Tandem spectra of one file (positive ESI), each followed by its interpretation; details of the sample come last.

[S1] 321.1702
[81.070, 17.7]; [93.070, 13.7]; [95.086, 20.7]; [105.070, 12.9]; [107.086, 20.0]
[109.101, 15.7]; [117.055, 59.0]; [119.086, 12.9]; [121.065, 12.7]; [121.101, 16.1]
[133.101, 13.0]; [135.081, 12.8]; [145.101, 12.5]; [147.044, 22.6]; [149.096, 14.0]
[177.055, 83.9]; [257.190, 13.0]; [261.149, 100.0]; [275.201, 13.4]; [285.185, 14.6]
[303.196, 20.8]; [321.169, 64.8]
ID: Composition C18H25O5+; not identified further. Elutes at 530 s.
Peak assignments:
321.169 = C18H25O5+ (precursor)
261.149 = C16H21O3+ (loss of C2H4O2)
177.055 = C10H9O3+
149.096 = C10H13O+
147.044 = C9H7O2+
145.101 = C11H13+
135.081 = C9H11O+
121.101 = C9H13+
121.065 = C8H9O+
119.086 = C9H11+
117.055 = C5H9O3+
109.101 = C8H13+
107.086 = C8H11+
105.070 = C8H9+
95.086 = C7H11+
93.070 = C7H9+
81.070 = C6H9+

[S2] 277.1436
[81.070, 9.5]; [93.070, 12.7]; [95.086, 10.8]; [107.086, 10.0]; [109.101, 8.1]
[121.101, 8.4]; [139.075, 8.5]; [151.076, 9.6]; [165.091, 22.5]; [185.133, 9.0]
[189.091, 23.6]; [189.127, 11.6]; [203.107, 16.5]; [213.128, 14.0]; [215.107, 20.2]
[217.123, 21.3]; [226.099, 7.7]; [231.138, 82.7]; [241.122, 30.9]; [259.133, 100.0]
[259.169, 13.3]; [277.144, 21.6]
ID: Ion C16H21O4+, likely [M+H]+ of C16H20O4; structure open. Elutes at 544 s.
Peak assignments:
277.144 = C16H21O4+ (precursor)
259.133 = C16H19O3+ (loss of H2O)
241.122 = C16H17O2+ (loss of 2 H2O)
231.138 = C15H19O2+ (loss of CH2O2)
217.123 = C14H17O2+ (loss of C2H4O2)
215.107 = C14H15O2+ (loss of C2H6O2)
213.128 = C15H17O+ (loss of CH2O2 + H2O)
203.107 = C13H15O2+ (loss of C3H6O2)
189.127 = C13H17O+ (loss of C3H4O3)
189.091 = C12H13O2+ (loss of C4H8O2)
185.133 = C14H17+ (loss of C2H4O4)
165.091 = C10H13O2+
151.076 = C9H11O2+
139.075 = C8H11O2+
121.101 = C9H13+
109.101 = C8H13+
107.086 = C8H11+
95.086 = C7H11+
93.070 = C7H9+
81.070 = C6H9+
Structure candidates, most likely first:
CC1=C(C)C(=O)C(CCC2(C)CCC(=O)O2)=C(C)C1=O as [M+H]+: 21%
CC(=CCC1=C(C)C(=O)C(C)=C(C)C1=O)CCC(=O)O as [M+H]+: 16%
Tocopheronic acid, CC1=C(C)C(=O)C(CCC(C)(O)CCC(=O)O)=C(C)C1=O as [M+H-H2O]+: 7%
none of these: 56%

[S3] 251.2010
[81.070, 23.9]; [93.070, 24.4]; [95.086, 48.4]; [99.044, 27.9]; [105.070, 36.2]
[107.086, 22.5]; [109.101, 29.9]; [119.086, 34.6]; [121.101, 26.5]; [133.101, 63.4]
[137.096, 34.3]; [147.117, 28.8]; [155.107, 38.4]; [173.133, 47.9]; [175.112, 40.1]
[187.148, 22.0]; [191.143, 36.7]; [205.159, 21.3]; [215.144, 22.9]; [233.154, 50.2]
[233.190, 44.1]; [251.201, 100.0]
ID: Composition C16H27O2+; not identified further. Elutes at 519 s.
Peak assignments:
251.201 = C16H27O2+ (precursor)
233.190 = C16H25O+ (loss of H2O)
205.159 = C14H21O+ (loss of C2H6O)
191.143 = C13H19O+ (loss of C3H8O)
187.148 = C14H19+ (loss of C2H8O2)
173.133 = C13H17+ (loss of C3H10O2)
155.107 = C9H15O2+ (loss of C7H12)
147.117 = C11H15+
137.096 = C9H13O+
121.101 = C9H13+
119.086 = C9H11+
109.101 = C8H13+
107.086 = C8H11+
105.070 = C8H9+
99.044 = C5H7O2+
95.086 = C7H11+
93.070 = C7H9+
81.070 = C6H9+

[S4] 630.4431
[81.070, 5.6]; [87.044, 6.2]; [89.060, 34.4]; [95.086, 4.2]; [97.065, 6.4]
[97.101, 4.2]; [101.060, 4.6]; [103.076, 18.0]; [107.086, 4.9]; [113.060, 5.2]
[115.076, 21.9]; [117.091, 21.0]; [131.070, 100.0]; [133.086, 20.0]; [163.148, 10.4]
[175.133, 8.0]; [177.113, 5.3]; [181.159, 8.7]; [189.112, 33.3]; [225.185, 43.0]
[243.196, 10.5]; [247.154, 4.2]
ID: Ion C30H64NO12+, likely [M+NH4]+ of C30H60O12; structure open. Elutes at 532 s.
Peak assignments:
247.154 = C12H23O5+
243.196 = C14H27O3+
225.185 = C14H25O2+
189.112 = C9H17O4+
181.159 = C12H21O+
177.113 = C8H17O4+
175.133 = C9H19O3+
163.148 = C12H19+
131.070 = C6H11O3+
117.091 = C6H13O2+
115.076 = C6H11O2+
113.060 = C6H9O2+
107.086 = C8H11+
103.076 = C5H11O2+
101.060 = C5H9O2+
97.101 = C7H13+
97.065 = C6H9O+
95.086 = C7H11+
89.060 = C4H9O2+
87.044 = C4H7O2+
81.070 = C6H9+

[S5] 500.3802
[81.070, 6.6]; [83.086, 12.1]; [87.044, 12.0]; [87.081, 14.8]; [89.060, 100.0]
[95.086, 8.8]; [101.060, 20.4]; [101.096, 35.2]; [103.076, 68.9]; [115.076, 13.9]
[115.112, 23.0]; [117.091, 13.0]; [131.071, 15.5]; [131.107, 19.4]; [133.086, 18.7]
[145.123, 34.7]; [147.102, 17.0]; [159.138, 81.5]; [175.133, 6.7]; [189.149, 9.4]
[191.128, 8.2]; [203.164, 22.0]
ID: Ion C24H54NO9+, likely [M+NH4]+ of C24H50O9; structure open. Elutes at 524 s.
Peak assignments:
203.164 = C11H23O3+
191.128 = C9H19O4+
189.149 = C10H21O3+
175.133 = C9H19O3+
159.138 = C9H19O2+
147.102 = C7H15O3+
145.123 = C8H17O2+
131.107 = C7H15O2+
131.071 = C6H11O3+
117.091 = C6H13O2+
115.112 = C7H15O+
115.076 = C6H11O2+
103.076 = C5H11O2+
101.096 = C6H13O+
101.060 = C5H9O2+
95.086 = C7H11+
89.060 = C4H9O2+
87.081 = C5H11O+
87.044 = C4H7O2+
83.086 = C6H11+
81.070 = C6H9+

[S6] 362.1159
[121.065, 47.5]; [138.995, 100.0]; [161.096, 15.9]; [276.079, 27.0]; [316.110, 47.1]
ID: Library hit: bezafibrate; C19H20ClNO4; [M+H]+; C(Cc1ccc(OC(C)(C)C(=O)O)cc1)NC(=O)c1ccc(Cl)cc1. Elutes at 526 s.
Peak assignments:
316.110 = C18H19ClNO2+ (loss of CH2O2)
276.079 = C15H15ClNO2+ (loss of C4H6O2)
161.096 = C11H13O+
138.995 = C7H4ClO+
121.065 = C8H9O+

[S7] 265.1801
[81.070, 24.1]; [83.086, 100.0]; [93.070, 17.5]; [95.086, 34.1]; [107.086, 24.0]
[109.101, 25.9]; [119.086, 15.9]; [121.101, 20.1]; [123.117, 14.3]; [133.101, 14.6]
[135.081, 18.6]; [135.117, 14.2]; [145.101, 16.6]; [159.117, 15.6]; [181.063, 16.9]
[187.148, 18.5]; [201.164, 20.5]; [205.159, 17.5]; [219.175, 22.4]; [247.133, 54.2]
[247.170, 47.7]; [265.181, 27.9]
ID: Composition C16H25O3+; not identified further. Elutes at 549 s.
Peak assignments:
265.181 = C16H25O3+ (precursor)
247.170 = C16H23O2+ (loss of H2O)
219.175 = C15H23O+ (loss of CH2O2)
205.159 = C14H21O+ (loss of C2H4O2)
201.164 = C15H21+ (loss of CH2O2 + H2O)
187.148 = C14H19+ (loss of C2H6O3)
159.117 = C12H15+
145.101 = C11H13+
135.117 = C10H15+
135.081 = C9H11O+
123.117 = C9H15+
121.101 = C9H13+
119.086 = C9H11+
109.101 = C8H13+
107.086 = C8H11+
95.086 = C7H11+
93.070 = C7H9+
83.086 = C6H11+
81.070 = C6H9+

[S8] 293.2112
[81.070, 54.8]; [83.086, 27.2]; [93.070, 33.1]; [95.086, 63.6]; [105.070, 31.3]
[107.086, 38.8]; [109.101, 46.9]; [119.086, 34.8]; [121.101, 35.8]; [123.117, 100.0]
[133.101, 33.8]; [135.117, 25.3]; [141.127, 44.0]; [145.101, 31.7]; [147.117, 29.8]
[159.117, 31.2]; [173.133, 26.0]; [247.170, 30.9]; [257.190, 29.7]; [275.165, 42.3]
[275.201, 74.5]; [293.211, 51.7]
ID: Composition C18H29O3+; not identified further. Elutes at 546 s.
Peak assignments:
293.211 = C18H29O3+ (precursor)
275.201 = C18H27O2+ (loss of H2O)
257.190 = C18H25O+ (loss of 2 H2O)
247.170 = C16H23O2+ (loss of C2H6O)
173.133 = C13H17+
159.117 = C12H15+
147.117 = C11H15+
145.101 = C11H13+
141.127 = C9H17O+
135.117 = C10H15+
123.117 = C9H15+
121.101 = C9H13+
119.086 = C9H11+
109.101 = C8H13+
107.086 = C8H11+
105.070 = C8H9+
95.086 = C7H11+
93.070 = C7H9+
83.086 = C6H11+
81.070 = C6H9+

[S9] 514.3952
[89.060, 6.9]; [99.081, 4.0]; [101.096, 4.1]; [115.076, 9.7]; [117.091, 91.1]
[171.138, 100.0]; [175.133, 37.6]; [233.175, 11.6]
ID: Ion C25H56NO9+, likely [M+NH4]+ of C25H52O9; structure open. Elutes at 537 s.
Peak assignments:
233.175 = C12H25O4+
175.133 = C9H19O3+
171.138 = C10H19O2+
117.091 = C6H13O2+
115.076 = C6H11O2+
101.096 = C6H13O+
99.081 = C6H11O+
89.060 = C4H9O2+

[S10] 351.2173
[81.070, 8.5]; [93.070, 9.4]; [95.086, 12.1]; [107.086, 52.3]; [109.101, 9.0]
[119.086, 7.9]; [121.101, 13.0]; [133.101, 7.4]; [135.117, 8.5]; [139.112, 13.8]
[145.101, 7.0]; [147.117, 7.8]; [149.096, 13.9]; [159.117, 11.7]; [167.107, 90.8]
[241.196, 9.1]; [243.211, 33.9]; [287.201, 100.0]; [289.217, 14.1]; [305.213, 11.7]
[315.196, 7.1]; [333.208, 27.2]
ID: Composition C20H31O5+; not identified further. Elutes at 525 s.
Peak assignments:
315.196 = C20H27O3+ (loss of 2 H2O)
289.217 = C19H29O2+ (loss of CH2O3)
287.201 = C19H27O2+ (loss of CH2O2 + H2O)
243.211 = C18H27+
241.196 = C18H25+
167.107 = C10H15O2+
159.117 = C12H15+
149.096 = C10H13O+
147.117 = C11H15+
145.101 = C11H13+
139.112 = C9H15O+
135.117 = C10H15+
121.101 = C9H13+
119.086 = C9H11+
109.101 = C8H13+
107.086 = C8H11+
95.086 = C7H11+
93.070 = C7H9+
81.070 = C6H9+

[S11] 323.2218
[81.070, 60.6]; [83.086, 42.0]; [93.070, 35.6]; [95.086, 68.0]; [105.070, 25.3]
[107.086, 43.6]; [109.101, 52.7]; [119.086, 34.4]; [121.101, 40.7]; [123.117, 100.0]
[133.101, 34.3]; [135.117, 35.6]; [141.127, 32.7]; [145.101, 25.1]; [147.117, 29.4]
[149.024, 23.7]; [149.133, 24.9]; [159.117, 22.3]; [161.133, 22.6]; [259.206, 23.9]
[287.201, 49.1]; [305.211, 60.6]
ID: Composition C19H31O4+; not identified further. Elutes at 552 s.
Peak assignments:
305.211 = C19H29O3+ (loss of H2O)
287.201 = C19H27O2+ (loss of 2 H2O)
259.206 = C18H27O+ (loss of CH2O2 + H2O)
161.133 = C12H17+
159.117 = C12H15+
149.133 = C11H17+
149.024 = C8H5O3+
147.117 = C11H15+
145.101 = C11H13+
141.127 = C9H17O+
135.117 = C10H15+
123.117 = C9H15+
121.101 = C9H13+
119.086 = C9H11+
109.101 = C8H13+
107.086 = C8H11+
105.070 = C8H9+
95.086 = C7H11+
93.070 = C7H9+
83.086 = C6H11+
81.070 = C6H9+

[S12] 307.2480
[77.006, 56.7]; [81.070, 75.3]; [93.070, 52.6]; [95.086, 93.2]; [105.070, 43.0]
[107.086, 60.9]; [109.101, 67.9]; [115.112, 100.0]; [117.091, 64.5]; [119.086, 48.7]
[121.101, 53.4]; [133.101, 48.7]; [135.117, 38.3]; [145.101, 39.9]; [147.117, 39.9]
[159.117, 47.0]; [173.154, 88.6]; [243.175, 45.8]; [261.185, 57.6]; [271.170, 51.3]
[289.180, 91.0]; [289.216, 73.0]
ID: Ion C16H35O5+, likely [M+H]+ of C16H34O5; structure open. Elutes at 543 s.
Peak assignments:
173.154 = C10H21O2+
159.117 = C12H15+
147.117 = C11H15+
145.101 = C11H13+
135.117 = C10H15+
121.101 = C9H13+
119.086 = C9H11+
117.091 = C6H13O2+
115.112 = C7H15O+
109.101 = C8H13+
107.086 = C8H11+
105.070 = C8H9+
95.086 = C7H11+
93.070 = C7H9+
81.070 = C6H9+
Structure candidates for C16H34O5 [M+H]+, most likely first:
CCCCOCC(C)OCC(C)OCC(C)OCC(C)O: 9%
2-[2-[2-(2-butoxypropoxy)propoxy]propoxy]propan-1-ol, CCCCOC(C)COC(C)COC(C)COC(C)CO: 3%
none of these: 88%

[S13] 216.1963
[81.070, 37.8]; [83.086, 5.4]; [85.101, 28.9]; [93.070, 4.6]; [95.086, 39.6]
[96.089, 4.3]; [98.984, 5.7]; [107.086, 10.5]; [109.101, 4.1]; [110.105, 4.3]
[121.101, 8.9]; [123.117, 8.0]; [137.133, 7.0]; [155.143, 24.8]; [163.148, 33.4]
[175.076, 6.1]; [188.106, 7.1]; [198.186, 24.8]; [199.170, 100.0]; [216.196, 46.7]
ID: Composition C12H26NO2+; not identified further. Elutes at 508 s.
Peak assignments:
216.196 = C12H26NO2+ (precursor)
199.170 = C12H23O2+ (loss of NH3)
198.186 = C12H24NO+ (loss of H2O)
163.148 = C12H19+ (loss of 2 H2O + NH3)
155.143 = C10H19O+ (loss of C2H7NO)
137.133 = C10H17+ (loss of C2H9NO2)
123.117 = C9H15+ (loss of C3H11NO2)
121.101 = C9H13+ (loss of C3H13NO2)
109.101 = C8H13+
107.086 = C8H11+
95.086 = C7H11+
93.070 = C7H9+
85.101 = C6H13+
83.086 = C6H11+
81.070 = C6H9+

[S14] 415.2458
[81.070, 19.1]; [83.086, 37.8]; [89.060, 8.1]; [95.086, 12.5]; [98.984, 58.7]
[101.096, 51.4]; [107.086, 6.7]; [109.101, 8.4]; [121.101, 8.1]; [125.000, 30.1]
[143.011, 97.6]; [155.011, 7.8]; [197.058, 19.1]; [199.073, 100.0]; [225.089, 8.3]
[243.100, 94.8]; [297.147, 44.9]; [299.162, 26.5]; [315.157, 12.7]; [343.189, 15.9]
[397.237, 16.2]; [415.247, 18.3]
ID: C18H39O8P, [M+H]+: CCCCOCCOP(=O)(OCCOCCCC)OCCOCCC(C)O or an isomer (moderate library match). Elutes at 542 s.
Peak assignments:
415.247 = C18H40O8P+ (precursor)
343.189 = C14H32O7P+ (loss of C4H8O)
315.157 = C12H28O7P+
299.162 = C12H28O6P+
297.147 = C12H26O6P+
243.100 = C8H20O6P+
225.089 = C8H18O5P+
199.073 = C6H16O5P+
197.058 = C6H14O5P+
155.011 = C3H8O5P+
143.011 = C2H8O5P+
125.000 = C2H6O4P+
101.096 = C6H13O+
98.984 = H4O4P+
89.060 = C4H9O2+
83.086 = C6H11+
81.070 = C6H9+

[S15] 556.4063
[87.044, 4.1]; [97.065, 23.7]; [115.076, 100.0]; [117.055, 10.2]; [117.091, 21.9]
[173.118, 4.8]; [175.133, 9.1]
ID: Ion C27H58NO10+, likely [M+NH4]+ of C27H54O10; structure open. Elutes at 532 s.
Peak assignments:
175.133 = C9H19O3+
173.118 = C9H17O3+
117.091 = C6H13O2+
117.055 = C5H9O3+
115.076 = C6H11O2+
97.065 = C6H9O+
87.044 = C4H7O2+

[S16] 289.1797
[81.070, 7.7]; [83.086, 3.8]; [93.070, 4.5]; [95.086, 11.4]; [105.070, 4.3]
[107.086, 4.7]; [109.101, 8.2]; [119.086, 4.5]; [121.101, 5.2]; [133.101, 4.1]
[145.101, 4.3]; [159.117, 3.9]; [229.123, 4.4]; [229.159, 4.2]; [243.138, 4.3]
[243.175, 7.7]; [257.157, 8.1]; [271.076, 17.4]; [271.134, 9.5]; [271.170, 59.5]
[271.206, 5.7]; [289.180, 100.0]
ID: Composition C18H25O3+; not identified further. Elutes at 539 s.
Peak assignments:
289.180 = C18H25O3+ (precursor)
271.170 = C18H23O2+ (loss of H2O)
243.175 = C17H23O+ (loss of CH2O2)
243.138 = C16H19O2+ (loss of C2H6O)
229.159 = C16H21O+ (loss of C2H4O2)
229.123 = C15H17O2+ (loss of C3H8O)
159.117 = C12H15+
145.101 = C11H13+
121.101 = C9H13+
119.086 = C9H11+
109.101 = C8H13+
107.086 = C8H11+
105.070 = C8H9+
95.086 = C7H11+
93.070 = C7H9+
83.086 = C6H11+
81.070 = C6H9+

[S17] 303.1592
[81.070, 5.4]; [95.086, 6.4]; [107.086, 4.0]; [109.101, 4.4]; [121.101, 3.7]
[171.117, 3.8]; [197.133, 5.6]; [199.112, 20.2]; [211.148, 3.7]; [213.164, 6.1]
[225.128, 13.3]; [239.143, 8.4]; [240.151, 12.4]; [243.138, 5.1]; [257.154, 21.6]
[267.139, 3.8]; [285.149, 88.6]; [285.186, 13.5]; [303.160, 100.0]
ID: Composition C18H23O4+; not identified further. Elutes at 545 s.
Peak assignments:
303.160 = C18H23O4+ (precursor)
285.149 = C18H21O3+ (loss of H2O)
267.139 = C18H19O2+ (loss of 2 H2O)
257.154 = C17H21O2+ (loss of CH2O2)
243.138 = C16H19O2+ (loss of C2H4O2)
240.151 = C17H20O+•
239.143 = C17H19O+ (loss of CH2O2 + H2O)
225.128 = C16H17O+ (loss of C2H6O3)
213.164 = C16H21+ (loss of C2H2O4)
211.148 = C16H19+ (loss of C2H4O4)
199.112 = C14H15O+
197.133 = C15H17+
171.117 = C13H15+
121.101 = C9H13+
109.101 = C8H13+
107.086 = C8H11+
95.086 = C7H11+
81.070 = C6H9+

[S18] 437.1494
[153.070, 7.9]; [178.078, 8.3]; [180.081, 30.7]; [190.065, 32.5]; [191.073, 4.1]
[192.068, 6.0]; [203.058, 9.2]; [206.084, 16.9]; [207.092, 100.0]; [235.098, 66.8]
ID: Level 2: Losartan carboxylic acid | C22H21ClN6O2 | [M+H]+ | CCCCc1nc(Cl)c(C(=O)O)n1Cc1ccc(-c2ccccc2-c2nn[nH]n2)cc1. Elutes at 519 s.
Peak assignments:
235.098 = C14H11N4+
207.092 = C14H11N2+
206.084 = C14H10N2+•
203.058 = C8H12ClN2O2+
190.065 = C14H8N+
180.081 = C13H10N+
153.070 = C12H9+

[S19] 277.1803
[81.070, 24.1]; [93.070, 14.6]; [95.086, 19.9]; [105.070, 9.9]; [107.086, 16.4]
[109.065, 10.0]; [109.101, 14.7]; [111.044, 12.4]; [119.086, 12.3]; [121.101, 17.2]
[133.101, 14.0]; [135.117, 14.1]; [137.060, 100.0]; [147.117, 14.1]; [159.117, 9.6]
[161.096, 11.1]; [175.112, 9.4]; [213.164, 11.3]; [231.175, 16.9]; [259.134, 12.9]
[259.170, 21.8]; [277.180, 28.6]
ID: Composition C17H25O3+; not identified further. Elutes at 533 s.
Peak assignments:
277.180 = C17H25O3+ (precursor)
259.170 = C17H23O2+ (loss of H2O)
231.175 = C16H23O+ (loss of CH2O2)
213.164 = C16H21+ (loss of CH2O2 + H2O)
175.112 = C12H15O+
161.096 = C11H13O+
159.117 = C12H15+
147.117 = C11H15+
137.060 = C8H9O2+
135.117 = C10H15+
121.101 = C9H13+
119.086 = C9H11+
111.044 = C6H7O2+
109.101 = C8H13+
109.065 = C7H9O+
107.086 = C8H11+
105.070 = C8H9+
95.086 = C7H11+
93.070 = C7H9+
81.070 = C6H9+

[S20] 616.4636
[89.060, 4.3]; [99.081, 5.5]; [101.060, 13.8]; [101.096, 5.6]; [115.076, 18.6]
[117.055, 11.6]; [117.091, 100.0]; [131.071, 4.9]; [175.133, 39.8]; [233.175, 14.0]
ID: PPG (10), CC(O)COC(C)COC(C)COC(C)COC(C)COC(C)COC(C)COC(C)COC(C)COC(C)CO or a close isomer (C30H62O11, [M+NH4]+). Class: Organooxygen compounds. Elutes at 529 s.
Peak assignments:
233.175 = C12H25O4+
175.133 = C9H19O3+
131.071 = C6H11O3+
117.091 = C6H13O2+
117.055 = C5H9O3+
115.076 = C6H11O2+
101.096 = C6H13O+
101.060 = C5H9O2+
99.081 = C6H11O+
89.060 = C4H9O2+
Structure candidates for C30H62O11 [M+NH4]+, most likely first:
PPG (10), CC(O)COC(C)COC(C)COC(C)COC(C)COC(C)COC(C)COC(C)COC(C)COC(C)CO: 47%
CC(O)COC(C)COC(C)COC(C)COC(C)COCC(C)OCC(C)OCC(C)OCC(C)OCC(C)O: 10%
none of these: 43%

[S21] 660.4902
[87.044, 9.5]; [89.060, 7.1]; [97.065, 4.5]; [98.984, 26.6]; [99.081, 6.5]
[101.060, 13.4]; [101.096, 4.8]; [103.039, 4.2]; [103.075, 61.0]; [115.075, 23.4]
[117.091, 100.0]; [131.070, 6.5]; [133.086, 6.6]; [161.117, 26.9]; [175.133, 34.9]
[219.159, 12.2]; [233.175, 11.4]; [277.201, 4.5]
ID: Ion C32H70NO12+, likely [M+NH4]+ of C32H66O12; structure open. Elutes at 535 s.
Peak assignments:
277.201 = C14H29O5+
233.175 = C12H25O4+
219.159 = C11H23O4+
175.133 = C9H19O3+
161.117 = C8H17O3+
131.070 = C6H11O3+
117.091 = C6H13O2+
115.075 = C6H11O2+
103.075 = C5H11O2+
103.039 = C4H7O3+
101.096 = C6H13O+
101.060 = C5H9O2+
99.081 = C6H11O+
97.065 = C6H9O+
89.060 = C4H9O2+
87.044 = C4H7O2+
Structure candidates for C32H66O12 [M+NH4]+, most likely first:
CC(O)COC(C)COC(C)COC(C)COC(C)COC(C)COC(C)COC(C)COC(C)COC(C)COCCO (in silico): 8%
CC(CO)OCC(C)OCC(C)OCC(C)OCC(C)OCC(C)OCC(C)OCC(C)OCC(C)OCC(C)OCCO (in silico): 6%
CCOCC(O)COC(C)COC(C)COC(C)COC(C)COC(C)COC(C)COC(C)COC(C)COC(C)CO: 4%
none of these: 82%

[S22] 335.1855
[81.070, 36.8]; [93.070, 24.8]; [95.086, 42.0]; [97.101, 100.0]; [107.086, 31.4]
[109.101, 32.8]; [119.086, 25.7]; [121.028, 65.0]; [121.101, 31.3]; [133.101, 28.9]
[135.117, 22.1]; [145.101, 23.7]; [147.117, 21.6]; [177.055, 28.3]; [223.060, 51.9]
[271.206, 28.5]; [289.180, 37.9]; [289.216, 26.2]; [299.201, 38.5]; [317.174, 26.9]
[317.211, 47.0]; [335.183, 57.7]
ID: Not annotated. Elutes at 543 s.

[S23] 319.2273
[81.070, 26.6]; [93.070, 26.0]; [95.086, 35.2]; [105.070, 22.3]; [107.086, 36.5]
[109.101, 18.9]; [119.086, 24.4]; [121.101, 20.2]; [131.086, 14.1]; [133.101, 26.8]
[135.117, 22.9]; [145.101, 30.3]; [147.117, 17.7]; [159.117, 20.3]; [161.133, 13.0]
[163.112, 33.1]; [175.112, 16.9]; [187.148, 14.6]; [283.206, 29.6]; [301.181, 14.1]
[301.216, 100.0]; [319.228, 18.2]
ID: Composition C20H31O3+; not identified further. Elutes at 513 s.
Peak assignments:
319.228 = C20H31O3+ (precursor)
301.216 = C20H29O2+ (loss of H2O)
283.206 = C20H27O+ (loss of 2 H2O)
187.148 = C14H19+
175.112 = C12H15O+
163.112 = C11H15O+
161.133 = C12H17+
159.117 = C12H15+
147.117 = C11H15+
145.101 = C11H13+
135.117 = C10H15+
131.086 = C10H11+
121.101 = C9H13+
119.086 = C9H11+
109.101 = C8H13+
107.086 = C8H11+
105.070 = C8H9+
95.086 = C7H11+
93.070 = C7H9+
81.070 = C6H9+

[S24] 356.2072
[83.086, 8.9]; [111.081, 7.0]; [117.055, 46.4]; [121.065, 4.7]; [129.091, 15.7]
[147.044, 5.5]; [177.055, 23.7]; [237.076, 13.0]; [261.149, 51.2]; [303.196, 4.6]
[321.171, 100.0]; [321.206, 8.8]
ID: Ion C18H30NO6+, likely [M+NH4]+ of C18H26O6; structure open. Elutes at 530 s.
Peak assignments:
321.171 = C18H25O5+ (loss of H2O + NH3)
261.149 = C16H21O3+ (loss of C2H9NO3)
177.055 = C10H9O3+
147.044 = C9H7O2+
129.091 = C7H13O2+
121.065 = C8H9O+
117.055 = C5H9O3+
111.081 = C7H11O+
83.086 = C6H11+

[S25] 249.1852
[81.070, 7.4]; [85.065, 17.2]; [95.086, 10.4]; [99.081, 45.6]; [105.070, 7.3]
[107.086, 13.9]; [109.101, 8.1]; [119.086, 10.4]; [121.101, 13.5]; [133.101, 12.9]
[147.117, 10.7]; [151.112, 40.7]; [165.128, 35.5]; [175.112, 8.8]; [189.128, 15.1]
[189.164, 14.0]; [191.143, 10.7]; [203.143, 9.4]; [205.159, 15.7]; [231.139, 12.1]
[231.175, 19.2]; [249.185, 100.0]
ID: Composition C16H25O2+; not identified further. Elutes at 522 s.
Peak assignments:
249.185 = C16H25O2+ (precursor)
231.175 = C16H23O+ (loss of H2O)
205.159 = C14H21O+ (loss of C2H4O)
203.143 = C14H19O+ (loss of C2H6O)
191.143 = C13H19O+ (loss of C3H6O)
189.164 = C14H21+ (loss of C2H4O2)
189.128 = C13H17O+ (loss of C3H8O)
175.112 = C12H15O+ (loss of C4H10O)
165.128 = C11H17O+ (loss of C5H8O)
151.112 = C10H15O+ (loss of C6H10O)
147.117 = C11H15+
121.101 = C9H13+
119.086 = C9H11+
109.101 = C8H13+
107.086 = C8H11+
105.070 = C8H9+
99.081 = C6H11O+
95.086 = C7H11+
85.065 = C5H9O+
81.070 = C6H9+

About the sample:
Source given for the study: environmental samples
Instrument: Q Exactive
Material: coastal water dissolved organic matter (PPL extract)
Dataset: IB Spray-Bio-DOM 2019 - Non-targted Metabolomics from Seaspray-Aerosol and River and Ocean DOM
